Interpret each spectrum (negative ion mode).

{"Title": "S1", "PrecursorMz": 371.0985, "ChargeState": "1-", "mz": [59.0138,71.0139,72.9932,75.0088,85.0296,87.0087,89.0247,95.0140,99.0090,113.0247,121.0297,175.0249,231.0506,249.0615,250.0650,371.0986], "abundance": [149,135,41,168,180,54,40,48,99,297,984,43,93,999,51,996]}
[M-H]-, C16H20O10, C(=O)(OCC(O)COC1OC(C(=O)O)C(O)C(O)C1O)c1ccccc1, 6-(3-benzoyloxy-2-hydroxypropoxy)-3,4,5-trihydroxyoxane-2-carboxylic acid [level 2] A positional isomer or stereoisomer could give the same spectrum. Class: Organic oxygen compounds > Organooxygen compounds. Collision energy 27.5.
Annotated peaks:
371.0986 C16H19O10- precursor
249.0615 C9H13O8- (C7H6O2 lost)
231.0506 C9H11O7- (C7H8O3 lost)
175.0249 C6H7O6- (C10H12O4 lost)
121.0297 C7H5O2-
113.0247 C5H5O3-
99.0090 C4H3O3-
95.0140 C5H3O2-
89.0247 C3H5O3-
87.0087 C3H3O3-
85.0296 C4H5O2-
75.0088 C2H3O3-
72.9932 C2HO3-
71.0139 C3H3O2-
59.0138 C2H3O2-

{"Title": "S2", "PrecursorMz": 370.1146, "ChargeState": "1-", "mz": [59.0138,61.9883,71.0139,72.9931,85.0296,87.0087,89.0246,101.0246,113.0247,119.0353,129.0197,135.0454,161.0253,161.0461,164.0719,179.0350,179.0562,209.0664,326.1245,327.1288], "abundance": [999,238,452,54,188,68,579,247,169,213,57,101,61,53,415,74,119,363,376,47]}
The ion is C16H20NO9-. (p = 0.99). Collision energy 27.5.
Annotated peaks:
326.1245 C15H20NO7- (CO2 lost)
209.0664 C7H13O7- (C9H7NO2 lost)
179.0562 C6H11O6- (C10H9NO3 lost)
179.0350 C9H7O4- (C7H13NO5 lost)
164.0719 C9H10NO2-
161.0461 C6H9O5-
161.0253 C9H5O3-
135.0454 C8H7O2-
129.0197 C5H5O4-
119.0353 C4H7O4-
113.0247 C5H5O3-
101.0246 C4H5O3-
89.0246 C3H5O3-
87.0087 C3H3O3-
85.0296 C4H5O2-
72.9931 C2HO3-
71.0139 C3H3O2-
59.0138 C2H3O2-

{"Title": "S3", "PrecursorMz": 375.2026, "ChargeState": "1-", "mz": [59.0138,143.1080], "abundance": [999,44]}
The ion is C18H31O8-. (p = 1.00). Collision energy 27.5.
Annotated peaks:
143.1080 C8H15O2-
59.0138 C2H3O2-

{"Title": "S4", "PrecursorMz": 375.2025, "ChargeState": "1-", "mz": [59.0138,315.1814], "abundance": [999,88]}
The ion is C18H31O8-. (p = 1.00). Collision energy 27.5.
Annotated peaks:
315.1814 C16H27O6- (C2H4O2 lost)
59.0138 C2H3O2-

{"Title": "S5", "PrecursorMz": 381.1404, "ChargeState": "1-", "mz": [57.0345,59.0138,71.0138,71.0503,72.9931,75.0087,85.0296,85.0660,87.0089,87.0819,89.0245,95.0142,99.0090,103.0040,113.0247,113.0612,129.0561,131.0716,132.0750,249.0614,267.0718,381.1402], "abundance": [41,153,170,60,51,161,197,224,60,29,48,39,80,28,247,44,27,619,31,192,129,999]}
The ion is C15H25O11-. (p = 0.98). Collision energy 27.5.
Annotated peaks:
381.1402 C15H25O11- precursor
267.0718 C9H15O9- (C6H10O2 lost)
249.0614 C9H13O8- (C6H12O3 lost)
131.0716 C6H11O3-
129.0561 C6H9O3-
113.0612 C6H9O2-
113.0247 C5H5O3-
103.0040 C3H3O4-
99.0090 C4H3O3-
95.0142 C5H3O2-
89.0245 C3H5O3-
87.0819 C5H11O-
87.0089 C3H3O3-
85.0660 C5H9O-
85.0296 C4H5O2-
75.0087 C2H3O3-
72.9931 C2HO3-
71.0503 C4H7O-
71.0138 C3H3O2-
59.0138 C2H3O2-
57.0345 C3H5O-

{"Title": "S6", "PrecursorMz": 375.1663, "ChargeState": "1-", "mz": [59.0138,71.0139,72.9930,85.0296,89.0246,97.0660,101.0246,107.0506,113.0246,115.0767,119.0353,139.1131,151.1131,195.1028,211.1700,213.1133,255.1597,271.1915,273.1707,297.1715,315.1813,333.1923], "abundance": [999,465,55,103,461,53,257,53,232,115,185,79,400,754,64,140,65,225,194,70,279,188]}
C17H27O9-; most likely C17H28O9 as [M-H]-. No structure assigned. (p = 0.95). Collision energy 27.5.
Annotated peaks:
297.1715 C16H25O5- (CH2O4 lost)
273.1707 C14H25O5- (C3H2O4 lost)
255.1597 C14H23O4- (C3H4O5 lost)
213.1133 C11H17O4- (C6H10O5 lost)
211.1700 C13H23O2- (C4H4O7 lost)
195.1028 C11H15O3- (C6H12O6 lost)
151.1131 C10H15O-
139.1131 C9H15O-
119.0353 C4H7O4-
115.0767 C6H11O2-
113.0246 C5H5O3-
107.0506 C7H7O-
101.0246 C4H5O3-
97.0660 C6H9O-
89.0246 C3H5O3-
85.0296 C4H5O2-
72.9930 C2HO3-
71.0139 C3H3O2-
59.0138 C2H3O2-

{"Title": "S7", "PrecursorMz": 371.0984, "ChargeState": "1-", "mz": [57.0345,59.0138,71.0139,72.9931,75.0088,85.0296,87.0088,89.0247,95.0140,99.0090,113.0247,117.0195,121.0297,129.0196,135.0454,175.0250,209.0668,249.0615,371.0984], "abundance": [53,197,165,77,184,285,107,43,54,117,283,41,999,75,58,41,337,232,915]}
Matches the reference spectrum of 6-(3-benzoyloxy-2-hydroxypropoxy)-3,4,5-trihydroxyoxane-2-carboxylic acid. Formula C16H20O10, ion [M-H]-, structure O=C(OCC(O)COC1OC(C(=O)O)C(O)C(O)C1O)c1ccccc1. A positional isomer or stereoisomer could give the same spectrum. Collision energy 27.5.
Annotated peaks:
371.0984 C16H19O10- precursor
249.0615 C9H13O8- (C7H6O2 lost)
175.0250 C6H7O6- (C10H12O4 lost)
129.0196 C5H5O4-
121.0297 C7H5O2-
117.0195 C4H5O4-
113.0247 C5H5O3-
99.0090 C4H3O3-
95.0140 C5H3O2-
89.0247 C3H5O3-
87.0088 C3H3O3-
85.0296 C4H5O2-
75.0088 C2H3O3-
72.9931 C2HO3-
71.0139 C3H3O2-
59.0138 C2H3O2-
57.0345 C3H5O-

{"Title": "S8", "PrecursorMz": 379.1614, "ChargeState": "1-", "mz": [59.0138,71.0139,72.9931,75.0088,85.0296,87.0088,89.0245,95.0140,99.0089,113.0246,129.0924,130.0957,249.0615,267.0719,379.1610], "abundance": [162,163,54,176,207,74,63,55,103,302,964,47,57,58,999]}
C16H27O10-; most likely C16H28O10 as [M-H]-. No structure assigned. Likely class: Fatty Acyls. (p = 0.99). Collision energy 27.5.
Annotated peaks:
379.1610 C16H27O10- precursor
267.0719 C9H15O9- (C7H12O lost)
249.0615 C9H13O8- (C7H14O2 lost)
129.0924 C7H13O2-
113.0246 C5H5O3-
99.0089 C4H3O3-
95.0140 C5H3O2-
89.0245 C3H5O3-
87.0088 C3H3O3-
85.0296 C4H5O2-
75.0088 C2H3O3-
72.9931 C2HO3-
71.0139 C3H3O2-
59.0138 C2H3O2-

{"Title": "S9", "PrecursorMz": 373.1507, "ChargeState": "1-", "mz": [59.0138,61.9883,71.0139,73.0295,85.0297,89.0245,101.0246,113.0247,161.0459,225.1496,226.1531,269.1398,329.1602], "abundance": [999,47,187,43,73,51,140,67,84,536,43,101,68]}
The ion is C17H25O9-. (p = 0.95). Collision energy 27.5.
Annotated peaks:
329.1602 C16H25O7- (CO2 lost)
269.1398 C14H21O5- (C3H4O4 lost)
225.1496 C13H21O3- (C4H4O6 lost)
161.0459 C6H9O5-
113.0247 C5H5O3-
101.0246 C4H5O3-
89.0245 C3H5O3-
85.0297 C4H5O2-
73.0295 C3H5O2-
71.0139 C3H3O2-
59.0138 C2H3O2-

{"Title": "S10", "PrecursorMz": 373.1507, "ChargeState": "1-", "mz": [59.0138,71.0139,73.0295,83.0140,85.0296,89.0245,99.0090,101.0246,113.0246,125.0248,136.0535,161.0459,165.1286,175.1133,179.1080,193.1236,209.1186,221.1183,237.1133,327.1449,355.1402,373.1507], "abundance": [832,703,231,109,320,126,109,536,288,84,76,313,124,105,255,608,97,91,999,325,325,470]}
The ion is C17H25O9-. (p = 0.99). Collision energy 27.5.
Annotated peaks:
373.1507 C17H25O9- precursor
355.1402 C17H23O8- (H2O lost)
327.1449 C16H23O7- (CH2O2 lost)
237.1133 C13H17O4- (C4H8O5 lost)
221.1183 C13H17O3- (C4H8O6 lost)
209.1186 C12H17O3- (C5H8O6 lost)
193.1236 C12H17O2- (C5H8O7 lost)
179.1080 C11H15O2- (C6H10O7 lost)
175.1133 C12H15O- (C5H10O8 lost)
165.1286 C11H17O-
161.0459 C6H9O5-
125.0248 C6H5O3-
113.0246 C5H5O3-
101.0246 C4H5O3-
99.0090 C4H3O3-
89.0245 C3H5O3-
85.0296 C4H5O2-
83.0140 C4H3O2-
73.0295 C3H5O2-
71.0139 C3H3O2-
59.0138 C2H3O2-

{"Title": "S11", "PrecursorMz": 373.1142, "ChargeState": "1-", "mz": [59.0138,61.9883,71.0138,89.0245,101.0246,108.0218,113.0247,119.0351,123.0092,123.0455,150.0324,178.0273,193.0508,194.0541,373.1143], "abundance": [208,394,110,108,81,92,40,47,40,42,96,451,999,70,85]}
The ion is C16H21O10-. Likely class: Organooxygen compounds. (p = 1.00). Collision energy 27.5.
Annotated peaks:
373.1143 C16H21O10- precursor
193.0508 C10H9O4- (C6H12O6 lost)
178.0273 C9H6O4-•
123.0455 C7H7O2-
119.0351 C4H7O4-
113.0247 C5H5O3-
101.0246 C4H5O3-
89.0245 C3H5O3-
71.0138 C3H3O2-
59.0138 C2H3O2-

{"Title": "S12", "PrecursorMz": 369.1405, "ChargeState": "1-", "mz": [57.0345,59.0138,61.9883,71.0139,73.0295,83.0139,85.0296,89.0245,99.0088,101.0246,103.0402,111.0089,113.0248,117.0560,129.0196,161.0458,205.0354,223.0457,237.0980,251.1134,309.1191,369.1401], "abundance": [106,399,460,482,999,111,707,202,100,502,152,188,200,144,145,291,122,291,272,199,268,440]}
The ion is C14H25O11-. (p = 1.00). Collision energy 27.5.
Annotated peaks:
369.1401 C14H25O11- precursor
309.1191 C12H21O9- (C2H4O2 lost)
251.1134 C10H19O7- (C4H6O4 lost)
237.0980 C9H17O7- (C5H8O4 lost)
223.0457 C7H11O8- (C7H14O3 lost)
205.0354 C7H9O7- (C7H16O4 lost)
161.0458 C6H9O5-
129.0196 C5H5O4-
117.0560 C5H9O3-
113.0248 C5H5O3-
111.0089 C5H3O3-
103.0402 C4H7O3-
101.0246 C4H5O3-
99.0088 C4H3O3-
89.0245 C3H5O3-
85.0296 C4H5O2-
83.0139 C4H3O2-
73.0295 C3H5O2-
71.0139 C3H3O2-
59.0138 C2H3O2-
57.0345 C3H5O-

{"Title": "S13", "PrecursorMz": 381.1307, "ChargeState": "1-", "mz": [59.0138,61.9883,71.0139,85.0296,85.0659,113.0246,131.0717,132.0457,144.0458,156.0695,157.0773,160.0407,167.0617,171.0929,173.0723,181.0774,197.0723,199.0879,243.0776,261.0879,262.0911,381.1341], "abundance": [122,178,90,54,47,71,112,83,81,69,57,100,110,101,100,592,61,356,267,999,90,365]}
The ion is C17H21N2O8-. (p = 0.93). Collision energy 27.5.
Annotated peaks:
381.1341 C17H21N2O8- precursor
261.0879 C13H13N2O4- (C4H8O4 lost)
243.0776 C13H11N2O3- (C4H10O5 lost)
199.0879 C12H11N2O- (C5H10O7 lost)
197.0723 C12H9N2O- (C5H12O7 lost)
181.0774 C12H9N2-
173.0723 C10H9N2O-
171.0929 C11H11N2-
167.0617 C11H7N2-
160.0407 C9H6NO2-
157.0773 C10H9N2-
144.0458 C9H6NO-
132.0457 C8H6NO-
131.0717 C6H11O3-
113.0246 C5H5O3-
85.0659 C5H9O-
85.0296 C4H5O2-
71.0139 C3H3O2-
59.0138 C2H3O2-

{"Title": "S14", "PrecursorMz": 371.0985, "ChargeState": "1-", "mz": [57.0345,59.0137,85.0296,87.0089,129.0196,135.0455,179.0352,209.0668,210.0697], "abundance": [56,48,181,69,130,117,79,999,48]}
Level 3: related to the [M-H]- ion of 1-Caffeoylquinic acid, O=C(C=Cc1ccc(O)c(O)c1)OC1(C(=O)O)CC(O)C(O)C(O)C1, with +H2O (+18.0106 Da). Ion formula C16H19O10-. The formula is firmer than the structure. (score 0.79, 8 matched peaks). Collision energy 27.5.
Annotated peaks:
209.0668 C7H13O7- (C9H6O3 lost)
179.0352 C9H7O4- (C7H12O6 lost)
135.0455 C8H7O2-
87.0089 C3H3O3-
85.0296 C4H5O2-
59.0137 C2H3O2-
57.0345 C3H5O-

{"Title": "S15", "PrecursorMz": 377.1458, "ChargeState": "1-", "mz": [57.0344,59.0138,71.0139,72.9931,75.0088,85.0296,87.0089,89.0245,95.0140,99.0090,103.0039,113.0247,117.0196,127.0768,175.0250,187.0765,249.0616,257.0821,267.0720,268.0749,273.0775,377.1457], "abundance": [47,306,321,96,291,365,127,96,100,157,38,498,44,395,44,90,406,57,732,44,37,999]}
The ion is C16H25O10-. (p = 1.00). Collision energy 27.5.
Annotated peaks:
377.1457 C16H25O10- precursor
273.0775 C15H13O5- (CH12O5 lost)
267.0720 C9H15O9- (C7H10O lost)
257.0821 C15H13O4- (CH12O6 lost)
249.0616 C9H13O8- (C7H12O2 lost)
187.0765 C12H11O2- (C4H14O8 lost)
175.0250 C6H7O6-
127.0768 C7H11O2-
117.0196 C4H5O4-
113.0247 C5H5O3-
103.0039 C3H3O4-
99.0090 C4H3O3-
95.0140 C5H3O2-
89.0245 C3H5O3-
87.0089 C3H3O3-
85.0296 C4H5O2-
75.0088 C2H3O3-
72.9931 C2HO3-
71.0139 C3H3O2-
59.0138 C2H3O2-
57.0344 C3H5O-

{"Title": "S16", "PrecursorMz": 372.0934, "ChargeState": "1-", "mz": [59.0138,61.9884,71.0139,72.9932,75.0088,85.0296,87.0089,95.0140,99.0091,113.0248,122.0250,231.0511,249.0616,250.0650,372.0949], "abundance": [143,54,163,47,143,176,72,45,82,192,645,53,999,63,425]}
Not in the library, but it fragments like 6-(3-benzoyloxy-2-hydroxypropoxy)-3,4,5-trihydroxyoxane-2-carboxylic acid (O=C(OCC(O)COC1OC(C(=O)O)C(O)C(O)C1O)c1ccccc1) offset by +0.9952 = +N -CH. Likely C15H19NO10, observed as [M-H]-. Collision energy 27.5.
Annotated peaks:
372.0949 C15H18NO10- precursor
249.0616 C9H13O8- (C6H5NO2 lost)
231.0511 C9H11O7- (C6H7NO3 lost)
122.0250 C6H4NO2-
113.0248 C5H5O3-
99.0091 C4H3O3-
95.0140 C5H3O2-
87.0089 C3H3O3-
85.0296 C4H5O2-
75.0088 C2H3O3-
72.9932 C2HO3-
71.0139 C3H3O2-
59.0138 C2H3O2-

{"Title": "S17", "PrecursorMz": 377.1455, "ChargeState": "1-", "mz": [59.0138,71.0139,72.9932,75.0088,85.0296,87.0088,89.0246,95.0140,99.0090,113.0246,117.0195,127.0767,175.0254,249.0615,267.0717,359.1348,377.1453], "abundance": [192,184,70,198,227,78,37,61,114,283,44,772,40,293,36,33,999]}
The ion is C16H25O10-. (p = 1.00). Collision energy 27.5.
Annotated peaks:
377.1453 C16H25O10- precursor
359.1348 C16H23O9- (H2O lost)
267.0717 C9H15O9- (C7H10O lost)
249.0615 C9H13O8- (C7H12O2 lost)
175.0254 C6H7O6-
127.0767 C7H11O2-
117.0195 C4H5O4-
113.0246 C5H5O3-
99.0090 C4H3O3-
95.0140 C5H3O2-
89.0246 C3H5O3-
87.0088 C3H3O3-
85.0296 C4H5O2-
75.0088 C2H3O3-
72.9932 C2HO3-
71.0139 C3H3O2-
59.0138 C2H3O2-

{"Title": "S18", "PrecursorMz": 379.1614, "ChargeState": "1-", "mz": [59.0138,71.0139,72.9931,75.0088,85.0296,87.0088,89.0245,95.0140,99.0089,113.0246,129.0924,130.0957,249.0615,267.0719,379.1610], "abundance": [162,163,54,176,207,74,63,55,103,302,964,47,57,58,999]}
C16H27O10-; most likely C16H28O10 as [M-H]-. No structure assigned. Likely class: Fatty Acyls. (p = 0.99). Collision energy 27.5.
Annotated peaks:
379.1610 C16H27O10- precursor
267.0719 C9H15O9- (C7H12O lost)
249.0615 C9H13O8- (C7H14O2 lost)
129.0924 C7H13O2-
113.0246 C5H5O3-
99.0089 C4H3O3-
95.0140 C5H3O2-
89.0245 C3H5O3-
87.0088 C3H3O3-
85.0296 C4H5O2-
75.0088 C2H3O3-
72.9931 C2HO3-
71.0139 C3H3O2-
59.0138 C2H3O2-

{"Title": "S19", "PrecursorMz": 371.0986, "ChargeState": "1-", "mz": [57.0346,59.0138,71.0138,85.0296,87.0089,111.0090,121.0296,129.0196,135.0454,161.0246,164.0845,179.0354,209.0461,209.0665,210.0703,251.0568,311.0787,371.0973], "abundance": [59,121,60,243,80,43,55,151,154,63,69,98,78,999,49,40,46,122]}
C16H19O10-; most likely C16H20O10 as [M-H]-. No structure assigned. (p = 0.98). Collision energy 27.5.
Annotated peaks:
371.0973 C16H19O10- precursor
251.0568 C12H11O6- (C4H8O4 lost)
209.0665 C7H13O7- (C9H6O3 lost)
209.0461 C10H9O5- (C6H10O5 lost)
179.0354 C9H7O4- (C7H12O6 lost)
161.0246 C9H5O3-
135.0454 C8H7O2-
129.0196 C5H5O4-
121.0296 C7H5O2-
111.0090 C5H3O3-
87.0089 C3H3O3-
85.0296 C4H5O2-
71.0138 C3H3O2-
59.0138 C2H3O2-
57.0346 C3H5O-

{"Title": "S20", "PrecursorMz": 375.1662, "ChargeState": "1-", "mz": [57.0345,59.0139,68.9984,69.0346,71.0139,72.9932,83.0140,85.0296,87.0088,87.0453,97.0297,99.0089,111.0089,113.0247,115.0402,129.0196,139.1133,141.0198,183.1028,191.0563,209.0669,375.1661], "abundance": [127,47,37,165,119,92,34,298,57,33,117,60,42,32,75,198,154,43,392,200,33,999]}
The ion is C17H27O9-. (p = 1.00). Collision energy 27.5.
Annotated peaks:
375.1661 C17H27O9- precursor
209.0669 C7H13O7- (C10H14O2 lost)
191.0563 C7H11O6- (C10H16O3 lost)
183.1028 C10H15O3- (C7H12O6 lost)
141.0198 C6H5O4-
139.1133 C9H15O-
129.0196 C5H5O4-
115.0402 C5H7O3-
113.0247 C5H5O3-
111.0089 C5H3O3-
99.0089 C4H3O3-
97.0297 C5H5O2-
87.0453 C4H7O2-
87.0088 C3H3O3-
85.0296 C4H5O2-
83.0140 C4H3O2-
72.9932 C2HO3-
71.0139 C3H3O2-
69.0346 C4H5O-
68.9984 C3HO2-
59.0139 C2H3O2-
57.0345 C3H5O-

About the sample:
Study organism: Ziziphus jujuba
Instrument: Q Exactive
Study: Reference metabolome of Ziziphus jujuba, several tissues, redundant spectra removed
